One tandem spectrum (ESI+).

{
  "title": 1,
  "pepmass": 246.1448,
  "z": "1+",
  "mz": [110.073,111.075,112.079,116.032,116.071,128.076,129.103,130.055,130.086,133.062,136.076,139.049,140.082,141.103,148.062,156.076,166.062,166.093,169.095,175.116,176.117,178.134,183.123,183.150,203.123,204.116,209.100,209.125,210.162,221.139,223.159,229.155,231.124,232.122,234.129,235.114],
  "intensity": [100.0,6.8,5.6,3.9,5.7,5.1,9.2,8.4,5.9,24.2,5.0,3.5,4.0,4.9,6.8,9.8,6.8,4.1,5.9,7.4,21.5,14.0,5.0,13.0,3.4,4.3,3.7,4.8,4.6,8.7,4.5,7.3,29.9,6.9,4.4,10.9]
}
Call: Ion C10H20N3O4+, likely [M+H]+ of C10H19N3O4; structure open. It comes off at 1.2 min.
Peak formulas, by exact mass: 166.062 = C7H8N3O2+ (loss of C3H12O2) | 148.062 = C5H10NO4+ (loss of C5H10N2) | 141.103 = C7H13N2O+ (loss of C3H7NO3) | 140.082 = C6H10N3O+ (loss of C4H10O3) | 136.076 = C8H10NO+ (loss of C2H10N2O3) | 133.062 = C4H9N2O3+ (loss of C6H11NO) | 130.086 = C6H12NO2+ (loss of C4H8N2O2) | 129.103 = C6H13N2O+ (loss of C4H7NO3) | 116.071 = C5H10NO2+ (loss of C5H10N2O2)

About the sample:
Instrument: maXis
Study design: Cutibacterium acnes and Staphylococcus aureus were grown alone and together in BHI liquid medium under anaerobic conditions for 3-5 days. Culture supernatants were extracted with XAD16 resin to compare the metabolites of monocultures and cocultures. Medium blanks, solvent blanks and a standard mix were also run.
This injection: medium: BHI liquid medium; run type: medium control; method: C18 reversed phase, ESI positive, maXis Q-TOF
Study: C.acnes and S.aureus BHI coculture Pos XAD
Tags: S. aureus, C. acnes, Coculture, skin microorganism
